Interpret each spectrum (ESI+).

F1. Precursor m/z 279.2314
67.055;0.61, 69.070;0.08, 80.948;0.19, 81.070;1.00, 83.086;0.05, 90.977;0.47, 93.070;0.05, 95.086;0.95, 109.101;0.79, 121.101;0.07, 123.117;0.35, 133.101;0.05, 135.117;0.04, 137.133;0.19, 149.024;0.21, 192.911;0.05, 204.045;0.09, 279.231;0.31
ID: Ion formula C18H31O2+; adduct and structure open. Likely class: Fatty Acyls. Confidence 1.00. Retention time: 7.4 min.
Assigned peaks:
- m/z 279.231 precursor
- m/z 137.133 C10H17+
- m/z 135.117 C10H15+
- m/z 133.101 C10H13+
- m/z 123.117 C9H15+
- m/z 121.101 C9H13+
- m/z 109.101 C8H13+
- m/z 95.086 C7H11+
- m/z 93.070 C7H9+
- m/z 83.086 C6H11+
- m/z 81.070 C6H9+
- m/z 69.070 C5H9+
- m/z 67.055 C5H7+

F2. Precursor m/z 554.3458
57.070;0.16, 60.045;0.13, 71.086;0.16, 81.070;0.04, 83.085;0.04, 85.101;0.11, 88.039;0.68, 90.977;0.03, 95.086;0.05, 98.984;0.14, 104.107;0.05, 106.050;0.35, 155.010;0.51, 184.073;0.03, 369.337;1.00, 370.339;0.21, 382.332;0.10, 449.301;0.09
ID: Lipid LPS 20:0 (C26H52NO9P, [M+H]+); chains and positions are not fixed. Confidence 0.95. Retention time: 7.5 min.
Assigned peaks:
- m/z 449.301 C23H46O6P+
- m/z 382.332 C23H44NO3+
- m/z 369.337 C23H45O3+
- m/z 155.010 C3H8O5P+
- m/z 106.050 C3H8NO3+
- m/z 104.107 C5H14NO+
- m/z 98.984 H4O4P+
- m/z 95.086 C7H11+
- m/z 88.039 C3H6NO2+
- m/z 85.101 C6H13+
- m/z 81.070 C6H9+
- m/z 71.086 C5H11+
- m/z 60.045 C2H6NO+
- m/z 57.070 C4H9+

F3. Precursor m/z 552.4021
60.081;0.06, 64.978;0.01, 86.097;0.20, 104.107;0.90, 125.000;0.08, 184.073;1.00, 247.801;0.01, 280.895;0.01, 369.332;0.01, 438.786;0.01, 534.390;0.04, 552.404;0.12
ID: Lipid: LPC 20:0 (C28H58NO7P, [M+H]+). Retention time: 7.5 min.
Assigned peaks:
- m/z 552.404 precursor
- m/z 184.073 C5H15NO4P+
- m/z 125.000 C2H6O4P+
- m/z 104.107 C5H14NO+
- m/z 86.097 C5H12N+
- m/z 60.081 C3H10N+

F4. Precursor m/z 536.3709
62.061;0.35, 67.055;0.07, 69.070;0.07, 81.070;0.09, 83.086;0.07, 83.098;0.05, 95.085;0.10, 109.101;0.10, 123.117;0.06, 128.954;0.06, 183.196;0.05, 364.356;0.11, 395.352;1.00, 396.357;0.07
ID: LPE 22:1, C27H54NO7P, [M+H]+; lysophosphatidylethanolamine by its class-specific fragments. Retention time: 7.6 min.
Assigned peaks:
- m/z 395.352 C25H47O3+
- m/z 123.117 C9H15+
- m/z 109.101 C8H13+
- m/z 95.085 C7H11+
- m/z 83.086 C6H11+
- m/z 81.070 C6H9+
- m/z 69.070 C5H9+
- m/z 67.055 C5H7+
- m/z 62.061 C2H8NO+

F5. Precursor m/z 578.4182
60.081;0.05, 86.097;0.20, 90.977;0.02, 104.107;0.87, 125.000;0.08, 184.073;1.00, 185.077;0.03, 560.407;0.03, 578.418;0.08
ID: LPC 22:1, C30H60NO7P, [M+H]+; lysophosphatidylcholine by its class-specific fragments. Double-bond position and branching are not determined. Retention time: 7.6 min.
Assigned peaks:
- m/z 578.418 precursor
- m/z 184.073 C5H15NO4P+
- m/z 125.000 C2H6O4P+
- m/z 104.107 C5H14NO+
- m/z 86.097 C5H12N+
- m/z 60.081 C3H10N+

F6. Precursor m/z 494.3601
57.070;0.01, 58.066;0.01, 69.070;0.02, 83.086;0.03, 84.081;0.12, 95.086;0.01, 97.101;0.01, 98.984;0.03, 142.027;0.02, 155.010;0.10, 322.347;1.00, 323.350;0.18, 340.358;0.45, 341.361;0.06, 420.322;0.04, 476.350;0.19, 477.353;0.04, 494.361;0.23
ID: [M+H]+ of LPE O-20:1, C25H52NO6P; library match, given at the level the spectrum supports. Belongs to ether lysophosphatidylethanolamine. Retention time: 7.6 min.
Assigned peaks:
- m/z 494.361 precursor
- m/z 476.350 C25H51NO5P+ loss of H2O
- m/z 340.358 C22H46NO+
- m/z 322.347 C22H44N+
- m/z 155.010 C3H8O5P+

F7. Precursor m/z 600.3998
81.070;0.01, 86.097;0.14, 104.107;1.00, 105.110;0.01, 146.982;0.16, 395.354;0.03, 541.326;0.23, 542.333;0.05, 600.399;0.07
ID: Lipid LPC 22:1 (C30H60NO7P, [M+Na]+); chains and positions are not fixed. Confidence 0.93. Retention time: 7.6 min.
Assigned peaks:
- m/z 600.399 precursor
- m/z 541.326 C27H51NaO7P+ loss of C3H9N
- m/z 146.982 C2H5NaO4P+
- m/z 104.107 C5H14NO+
- m/z 86.097 C5H12N+

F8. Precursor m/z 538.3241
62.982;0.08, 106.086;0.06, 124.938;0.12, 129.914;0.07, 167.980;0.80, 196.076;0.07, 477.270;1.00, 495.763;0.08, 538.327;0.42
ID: Not annotated. Retention time: 7.7 min.

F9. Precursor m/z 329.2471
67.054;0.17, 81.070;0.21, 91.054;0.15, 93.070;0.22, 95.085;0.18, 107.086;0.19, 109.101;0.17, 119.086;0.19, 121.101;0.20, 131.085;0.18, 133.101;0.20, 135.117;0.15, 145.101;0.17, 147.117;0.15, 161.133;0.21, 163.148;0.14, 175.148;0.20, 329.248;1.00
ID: Ion formula C22H33O2+; adduct and structure open. Likely class: Fatty Acyls. Confidence 1.00. Retention time: 7.7 min.
Assigned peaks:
- m/z 329.248 precursor
- m/z 175.148 C13H19+
- m/z 163.148 C12H19+
- m/z 161.133 C12H17+
- m/z 147.117 C11H15+
- m/z 145.101 C11H13+
- m/z 135.117 C10H15+
- m/z 133.101 C10H13+
- m/z 131.085 C10H11+
- m/z 121.101 C9H13+
- m/z 119.086 C9H11+
- m/z 109.101 C8H13+
- m/z 107.086 C8H11+
- m/z 95.085 C7H11+
- m/z 93.070 C7H9+
- m/z 91.054 C7H7+
- m/z 81.070 C6H9+
- m/z 67.054 C5H7+

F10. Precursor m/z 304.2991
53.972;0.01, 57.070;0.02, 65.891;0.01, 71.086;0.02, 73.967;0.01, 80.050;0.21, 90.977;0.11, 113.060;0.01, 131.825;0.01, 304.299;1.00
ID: [M]+ of C21H38N: Cetylpyridinium, CCCCCCCCCCCCCCCC[n+]1ccccc1, or an isomer much like it. Likely class: Pyridines and derivatives. Confidence 0.93. Retention time: 7.7 min.
Structure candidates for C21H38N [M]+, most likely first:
- 93% Cetylpyridinium, CCCCCCCCCCCCCCCC[n+]1ccccc1
- 7% none of these
Assigned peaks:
- m/z 304.299 precursor
- m/z 80.050 C5H6N+
- m/z 71.086 C5H11+
- m/z 57.070 C4H9+

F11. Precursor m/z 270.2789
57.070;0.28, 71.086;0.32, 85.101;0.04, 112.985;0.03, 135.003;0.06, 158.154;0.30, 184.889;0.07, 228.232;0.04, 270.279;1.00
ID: C17H36NO+; most likely C17H35NO as [M+H]+. No structure assigned. Confidence 0.96. Retention time: 7.8 min.
Structure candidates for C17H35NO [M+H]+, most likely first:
- 21% N,N-bis(2-ethylhexyl)formamide, CCCCC(CC)CN(C=O)CC(CC)CCCC
- 6% N,N-dioctylformamide, CCCCCCCCN(C=O)CCCCCCCC
- 4% N-octylnonanamide, CCCCCCCCNC(=O)CCCCCCCC
- 69% none of these
Assigned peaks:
- m/z 270.279 precursor
- m/z 228.232 C14H30NO+ loss of C3H6
- m/z 158.154 C9H20NO+
- m/z 85.101 C6H13+
- m/z 71.086 C5H11+
- m/z 57.070 C4H9+

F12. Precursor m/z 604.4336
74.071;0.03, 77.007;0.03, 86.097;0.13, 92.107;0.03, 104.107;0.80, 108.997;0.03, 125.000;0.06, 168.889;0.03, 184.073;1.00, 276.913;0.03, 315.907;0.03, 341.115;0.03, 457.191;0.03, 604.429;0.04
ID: Lipid: LPC 24:2 (C32H62NO7P, [M+H]+). Retention time: 7.8 min.
Assigned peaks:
- m/z 604.429 precursor
- m/z 184.073 C5H15NO4P+
- m/z 125.000 C2H6O4P+
- m/z 104.107 C5H14NO+
- m/z 86.097 C5H12N+

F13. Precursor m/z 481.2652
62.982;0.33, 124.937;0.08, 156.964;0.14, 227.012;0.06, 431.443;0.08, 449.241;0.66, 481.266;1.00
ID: Unassigned. Retention time: 7.8 min.

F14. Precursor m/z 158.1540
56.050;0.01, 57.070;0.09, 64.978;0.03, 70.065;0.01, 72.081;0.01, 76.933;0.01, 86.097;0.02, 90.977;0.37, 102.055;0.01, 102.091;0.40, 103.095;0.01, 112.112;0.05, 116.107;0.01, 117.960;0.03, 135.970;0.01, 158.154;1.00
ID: C9H20NO+; most likely C9H19NO as [M+H]+. No structure assigned. Confidence 0.90. Retention time: 8.0 min.
Assigned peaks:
- m/z 158.154 precursor
- m/z 112.112 C7H14N+ loss of C2H6O
- m/z 102.091 C5H12NO+ loss of C4H8
- m/z 86.097 C5H12N+ loss of C4H8O
- m/z 57.070 C4H9+

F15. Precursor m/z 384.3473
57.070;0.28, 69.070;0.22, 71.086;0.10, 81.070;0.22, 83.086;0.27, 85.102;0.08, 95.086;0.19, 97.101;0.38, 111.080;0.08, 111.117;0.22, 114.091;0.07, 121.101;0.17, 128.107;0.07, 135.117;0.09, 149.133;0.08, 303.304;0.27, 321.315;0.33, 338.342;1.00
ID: C23H46NO3+; most likely C23H45NO3 as [M+H]+. No structure assigned. Confidence 0.94. Retention time: 8.3 min.
Structure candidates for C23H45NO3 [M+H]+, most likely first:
- 14% 23-amino-23-oxotricosanoic acid, NC(=O)CCCCCCCCCCCCCCCCCCCCCC(=O)O
- 86% none of these
Assigned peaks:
- m/z 338.342 C22H44NO+ loss of CH2O2
- m/z 321.315 C22H41O+ loss of CH5NO2
- m/z 149.133 C11H17+
- m/z 135.117 C10H15+
- m/z 128.107 C7H14NO+
- m/z 121.101 C9H13+
- m/z 114.091 C6H12NO+
- m/z 111.117 C8H15+
- m/z 111.080 C7H11O+
- m/z 97.101 C7H13+
- m/z 95.086 C7H11+
- m/z 85.102 C6H13+
- m/z 83.086 C6H11+
- m/z 81.070 C6H9+
- m/z 71.086 C5H11+
- m/z 69.070 C5H9+
- m/z 57.070 C4H9+

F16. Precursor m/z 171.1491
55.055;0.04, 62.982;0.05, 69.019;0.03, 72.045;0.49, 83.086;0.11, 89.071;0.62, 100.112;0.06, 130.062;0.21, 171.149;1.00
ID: C9H19N2O+; most likely C9H18N2O as [M+H]+. No structure assigned. Confidence 0.94. Retention time: 8.3 min.
Assigned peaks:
- m/z 171.149 precursor
- m/z 100.112 C6H14N+ loss of C3H5NO
- m/z 89.071 C3H9N2O+ loss of C6H10
- m/z 83.086 C6H11+ loss of C3H8N2O
- m/z 72.045 C3H6NO+ loss of C6H13N
- m/z 55.055 C4H7+

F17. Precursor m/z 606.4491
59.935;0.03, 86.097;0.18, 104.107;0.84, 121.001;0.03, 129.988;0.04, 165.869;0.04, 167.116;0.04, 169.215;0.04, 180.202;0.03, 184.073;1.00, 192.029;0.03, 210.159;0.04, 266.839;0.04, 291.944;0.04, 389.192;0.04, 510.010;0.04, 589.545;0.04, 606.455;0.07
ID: lysophosphatidylcholine; LPC 24:1; C32H64NO7P; [M+H]+. Retention time: 8.3 min.
Assigned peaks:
- m/z 606.455 precursor
- m/z 184.073 C5H15NO4P+
- m/z 104.107 C5H14NO+
- m/z 86.097 C5H12N+

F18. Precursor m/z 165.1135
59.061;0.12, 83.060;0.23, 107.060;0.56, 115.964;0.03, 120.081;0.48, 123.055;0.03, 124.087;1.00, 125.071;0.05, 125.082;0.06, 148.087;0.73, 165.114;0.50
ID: Ion formula C8H13N4+; adduct and structure open. Confidence 1.00. Retention time: 8.3 min.
Assigned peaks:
- m/z 165.114 precursor
- m/z 148.087 C8H10N3+ loss of NH3
- m/z 125.082 C5H9N4+ loss of C3H4
- m/z 124.087 C6H10N3+ loss of C2H3N
- m/z 107.060 C6H7N2+ loss of C2H6N2
- m/z 83.060 C4H7N2+ loss of C4H6N2
- m/z 59.061 C2H7N2+

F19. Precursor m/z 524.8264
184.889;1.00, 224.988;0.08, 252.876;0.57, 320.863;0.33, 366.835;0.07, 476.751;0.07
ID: Not annotated. Retention time: 8.7 min.

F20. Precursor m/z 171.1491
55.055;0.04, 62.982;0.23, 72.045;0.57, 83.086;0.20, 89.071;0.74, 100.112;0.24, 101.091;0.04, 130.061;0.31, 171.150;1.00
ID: C9H19N2O+; most likely C9H18N2O as [M+H]+. No structure assigned. Confidence 0.95. Retention time: 8.8 min.
Assigned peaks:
- m/z 171.150 precursor
- m/z 100.112 C6H14N+ loss of C3H5NO
- m/z 89.071 C3H9N2O+ loss of C6H10
- m/z 83.086 C6H11+ loss of C3H8N2O
- m/z 72.045 C3H6NO+ loss of C6H13N
- m/z 55.055 C4H7+

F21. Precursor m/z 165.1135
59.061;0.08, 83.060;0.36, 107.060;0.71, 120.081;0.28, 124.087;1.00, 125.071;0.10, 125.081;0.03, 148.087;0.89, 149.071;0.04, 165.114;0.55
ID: Ion formula C8H13N4+; adduct and structure open. Confidence 1.00. Retention time: 8.9 min.
Assigned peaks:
- m/z 165.114 precursor
- m/z 148.087 C8H10N3+ loss of NH3
- m/z 124.087 C6H10N3+ loss of C2H3N
- m/z 107.060 C6H7N2+ loss of C2H6N2
- m/z 83.060 C4H7N2+ loss of C4H6N2
- m/z 59.061 C2H7N2+

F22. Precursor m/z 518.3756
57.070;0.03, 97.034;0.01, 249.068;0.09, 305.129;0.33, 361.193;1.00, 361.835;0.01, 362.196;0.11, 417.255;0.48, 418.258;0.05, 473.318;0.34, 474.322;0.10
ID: Unassigned. Retention time: 9.0 min.

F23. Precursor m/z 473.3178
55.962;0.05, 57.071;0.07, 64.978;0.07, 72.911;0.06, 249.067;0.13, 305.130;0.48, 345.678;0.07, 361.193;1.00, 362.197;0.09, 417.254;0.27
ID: C29H46O3P+; most likely C29H45O3P as [M+H]+. No structure assigned. Likely class: Benzene and substituted derivatives. Confidence 0.92. Retention time: 9.0 min.
Structure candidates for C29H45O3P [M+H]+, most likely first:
- 25% CC(C)(C)c1ccc(OP(C)(=O)Oc2ccc(C(C)(C)C)cc2C(C)(C)C)c(C(C)(C)C)c1
- 14% bis(2,4-ditert-butylphenyl) methyl phosphite, COP(Oc1ccc(C(C)(C)C)cc1C(C)(C)C)Oc1ccc(C(C)(C)C)cc1C(C)(C)C
- 11% Cc1cc(C(C)(C)C)c(OP(O)Oc2ccc(C(C)(C)C)cc2C(C)(C)C)c(C(C)(C)C)c1
- 50% none of these
Assigned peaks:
- m/z 361.193 C21H30O3P+
- m/z 305.130 C17H22O3P+
- m/z 249.067 C13H14O3P+
- m/z 57.071 C4H9+

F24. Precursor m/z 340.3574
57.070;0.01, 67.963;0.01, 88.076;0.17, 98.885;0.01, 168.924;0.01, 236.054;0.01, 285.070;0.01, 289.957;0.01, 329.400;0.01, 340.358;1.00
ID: Ion formula C22H46NO+; adduct and structure open. Confidence 0.91. Retention time: 9.2 min.
Structure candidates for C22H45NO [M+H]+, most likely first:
- 16% Docosanamide, CCCCCCCCCCCCCCCCCCCCCC(N)=O
- 8% 4-octadecylmorpholine, CCCCCCCCCCCCCCCCCCN1CCOCC1
- 4% 4-(16-methylheptadecyl)morpholine, CC(C)CCCCCCCCCCCCCCCN1CCOCC1
- 72% none of these
Assigned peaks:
- m/z 340.358 precursor
- m/z 88.076 C4H10NO+
- m/z 57.070 C4H9+

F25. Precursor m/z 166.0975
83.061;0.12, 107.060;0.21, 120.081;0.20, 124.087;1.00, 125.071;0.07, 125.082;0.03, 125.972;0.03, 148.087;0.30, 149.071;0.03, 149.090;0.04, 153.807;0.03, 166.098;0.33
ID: C8H12N3O+; most likely C8H11N3O as [M+H]+. No structure assigned. Confidence 0.97. Retention time: 9.2 min.
Assigned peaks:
- m/z 166.098 precursor
- m/z 148.087 C8H10N3+ loss of H2O
- m/z 125.071 C6H9N2O+ loss of C2H3N
- m/z 124.087 C6H10N3+ loss of C2H2O
- m/z 107.060 C6H7N2+ loss of C2H5NO
- m/z 83.061 C4H7N2+ loss of C4H5NO

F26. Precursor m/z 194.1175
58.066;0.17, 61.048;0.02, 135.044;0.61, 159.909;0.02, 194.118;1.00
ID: C11H16NO2+; most likely C11H15NO2 as [M+H]+. No structure assigned. Confidence 0.91. Retention time: 9.4 min.
Structure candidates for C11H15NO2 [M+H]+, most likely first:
- 22% 1,3-Benzodioxolylbutanamine, CCC(N)Cc1ccc2c(c1)OCO2
- 5% 3-[[ethyl(methyl)amino]methyl]benzoic acid, CCN(C)Cc1cccc(C(=O)O)c1
- 73% none of these
Assigned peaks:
- m/z 194.118 precursor
- m/z 135.044 C8H7O2+ loss of C3H9N
- m/z 58.066 C3H8N+
